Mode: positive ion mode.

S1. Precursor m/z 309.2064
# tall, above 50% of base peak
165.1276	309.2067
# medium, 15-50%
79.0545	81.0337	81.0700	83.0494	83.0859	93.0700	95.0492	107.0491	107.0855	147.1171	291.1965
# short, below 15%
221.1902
Ion formula C18H29O4+; adduct and structure open. Estimated probability 1.00. Retention time: 4.6 min.
Fragment ions: m/z 309.2067 C18H29O4+ precursor | m/z 291.1965 C18H27O3+ loss of H2O | m/z 221.1902 C15H25O+ loss of C3H4O3 | m/z 165.1276 C11H17O+ | m/z 147.1171 C11H15+ | m/z 107.0855 C8H11+ | m/z 107.0491 C7H7O+ | m/z 95.0492 C6H7O+ | m/z 93.0700 C7H9+ | m/z 83.0859 C6H11+ | m/z 83.0494 C5H7O+ | m/z 81.0700 C6H9+ | m/z 81.0337 C5H5O+ | m/z 79.0545 C6H7+

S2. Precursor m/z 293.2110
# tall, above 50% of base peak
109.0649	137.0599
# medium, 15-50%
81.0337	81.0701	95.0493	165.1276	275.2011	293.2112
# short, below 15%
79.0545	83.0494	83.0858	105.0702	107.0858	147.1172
Ion formula C18H29O3+; adduct and structure open. Estimated probability 0.99. Retention time: 4.9 min.
Fragment ions: m/z 293.2112 C18H29O3+ precursor | m/z 275.2011 C18H27O2+ loss of H2O | m/z 165.1276 C11H17O+ | m/z 147.1172 C11H15+ | m/z 137.0599 C8H9O2+ | m/z 109.0649 C7H9O+ | m/z 107.0858 C8H11+ | m/z 105.0702 C8H9+ | m/z 95.0493 C6H7O+ | m/z 83.0858 C6H11+ | m/z 83.0494 C5H7O+ | m/z 81.0701 C6H9+ | m/z 81.0337 C5H5O+ | m/z 79.0545 C6H7+

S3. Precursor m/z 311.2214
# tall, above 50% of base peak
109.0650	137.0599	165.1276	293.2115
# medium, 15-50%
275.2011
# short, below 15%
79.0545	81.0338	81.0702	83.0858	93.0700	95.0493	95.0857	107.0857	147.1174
Ion formula C18H31O4+; adduct and structure open. Estimated probability 1.00. Retention time: 4.9 min.
Fragment ions: m/z 293.2115 C18H29O3+ loss of H2O | m/z 275.2011 C18H27O2+ loss of 2 H2O | m/z 165.1276 C11H17O+ | m/z 147.1174 C11H15+ | m/z 137.0599 C8H9O2+ | m/z 109.0650 C7H9O+ | m/z 107.0857 C8H11+ | m/z 95.0857 C7H11+ | m/z 95.0493 C6H7O+ | m/z 93.0700 C7H9+ | m/z 83.0858 C6H11+ | m/z 81.0702 C6H9+ | m/z 81.0338 C5H5O+ | m/z 79.0545 C6H7+

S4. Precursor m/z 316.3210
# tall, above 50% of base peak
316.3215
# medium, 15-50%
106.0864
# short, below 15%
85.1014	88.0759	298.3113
Ion formula C19H42NO2+; adduct and structure open. Estimated probability 1.00. Retention time: 5.1 min.
Fragment ions: m/z 316.3215 C19H42NO2+ precursor | m/z 298.3113 C19H40NO+ loss of H2O | m/z 85.1014 C6H13+

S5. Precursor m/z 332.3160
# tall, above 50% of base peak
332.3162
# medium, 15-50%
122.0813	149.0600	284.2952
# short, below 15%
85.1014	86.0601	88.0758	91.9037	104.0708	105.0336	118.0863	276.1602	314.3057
Best ion formula, uncertain: C19H42NO3+. Estimated probability 0.87. Retention time: 5.1 min.
Ranked candidates for C19H42NO3 [M]+: CCCCCCCCCCCCCCC[N+](O)(CCO)CCO (in silico) 0.14 | other 0.86
Fragment ions: m/z 332.3162 C19H42NO3+ precursor | m/z 314.3057 C19H40NO2+ loss of H2O | m/z 284.2952 C18H38NO+ loss of CH4O2 | m/z 122.0813 C4H12NO3+ | m/z 118.0863 C5H12NO2+ | m/z 88.0758 C4H10NO+ | m/z 86.0601 C4H8NO+ | m/z 85.1014 C6H13+

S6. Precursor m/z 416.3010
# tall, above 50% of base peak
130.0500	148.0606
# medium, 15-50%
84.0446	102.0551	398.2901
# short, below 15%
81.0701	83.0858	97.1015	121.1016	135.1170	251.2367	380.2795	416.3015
Ion C22H42NO6+, likely [M+H]+ of C22H41NO6; structure open. Likely class: Carboxylic acids and derivatives. Estimated probability 1.00. Retention time: 5.3 min.
Ranked candidates for C22H41NO6 [M+H]+: CCCCCCCCCCCCCCC(O)CC(=O)NC(CCC(=O)O)C(=O)O (in silico) 0.19 | other 0.81
Fragment ions: m/z 416.3015 C22H42NO6+ precursor | m/z 398.2901 C22H40NO5+ loss of H2O | m/z 148.0606 C5H10NO4+ | m/z 130.0500 C5H8NO3+ | m/z 121.1016 C9H13+ | m/z 102.0551 C4H8NO2+ | m/z 97.1015 C7H13+ | m/z 84.0446 C4H6NO+ | m/z 83.0858 C6H11+ | m/z 81.0701 C6H9+

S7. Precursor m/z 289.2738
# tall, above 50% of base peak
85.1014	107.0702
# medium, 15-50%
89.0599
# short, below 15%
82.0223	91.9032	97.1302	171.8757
Ion C17H37O3+, likely [M+H]+ of C17H36O3; structure open. Estimated probability 0.96. Retention time: 5.5 min.
Fragment ions: m/z 107.0702 C4H11O3+ | m/z 85.1014 C6H13+

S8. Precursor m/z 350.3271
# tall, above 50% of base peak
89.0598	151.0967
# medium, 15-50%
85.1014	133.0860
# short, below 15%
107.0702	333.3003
Ion C19H44NO4+, likely [M+NH4]+ of C19H40O4; structure open. Likely class: Organooxygen compounds. Estimated probability 0.94. Retention time: 5.6 min.
Ranked candidates for C19H40O4 [M+NH4]+: 2-[2-(2-tridecoxyethoxy)ethoxy]ethanol, CCCCCCCCCCCCCOCCOCCOCCO 0.50 | 2-[2-(2-tridecan-2-yloxyethoxy)ethoxy]ethanol, CCCCCCCCCCCC(C)OCCOCCOCCO 0.09 | other 0.41
Fragment ions: m/z 333.3003 C19H41O4+ loss of NH3 | m/z 151.0967 C6H15O4+ | m/z 107.0702 C4H11O3+ | m/z 85.1014 C6H13+

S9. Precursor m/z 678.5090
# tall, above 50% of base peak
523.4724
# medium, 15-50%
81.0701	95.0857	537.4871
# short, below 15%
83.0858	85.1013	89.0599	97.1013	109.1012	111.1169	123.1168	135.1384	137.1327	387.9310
Ion formula C36H73NO8P+; adduct and structure open. Likely class: Glycerophospholipids. Estimated probability 0.99. Retention time: 5.6 min.
Fragment ions: m/z 537.4871 C34H65O4+ | m/z 523.4724 C33H63O4+ | m/z 137.1327 C10H17+ | m/z 123.1168 C9H15+ | m/z 111.1169 C8H15+ | m/z 109.1012 C8H13+ | m/z 97.1013 C7H13+ | m/z 95.0857 C7H11+ | m/z 85.1013 C6H13+ | m/z 83.0858 C6H11+ | m/z 81.0701 C6H9+

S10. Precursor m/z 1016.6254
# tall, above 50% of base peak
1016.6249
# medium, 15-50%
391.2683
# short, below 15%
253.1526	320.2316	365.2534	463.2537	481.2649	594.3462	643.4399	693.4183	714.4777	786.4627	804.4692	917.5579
Ion C50H87N7NaO13+, likely [M+Na]+ of C50H87N7O13; structure open. Likely class: Peptidomimetics. Estimated probability 0.98. Retention time: 5.6 min.
Ranked candidates for C50H87N7O13 [M+Na]+: CC(C)CCCCCCCC1CC(=O)NC(CCC(=O)O)C(=O)NC(CC(C)C)C(=O)NC(CC(C)C)C(=O)NC(C(C)C)C(=O)NC(CC(=O)O)C(=O)NC(CC(C)C)C(=O)NC(C(C)C)C(=O)O1 0.43 | CCC(C)CCCCCCC1CC(=O)NC(CCC(=O)O)C(=O)NC(CC(C)C)C(=O)NC(CC(C)C)C(=O)NC(C(C)C)C(=O)NC(CC(=O)O)C(=O)NC(CC(C)C)C(=O)NC(C(C)C)C(=O)O1 0.06 | other 0.51
Fragment ions: m/z 1016.6249 C50H87N7NaO13+ precursor | m/z 320.2316 C16H31N3NaO2+ | m/z 253.1526 C11H22N2NaO3+

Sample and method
Organism: Bacillus subtilis
Instrument: Q Exactive
Study: Bacillus-Fungus interaction IV
Keywords: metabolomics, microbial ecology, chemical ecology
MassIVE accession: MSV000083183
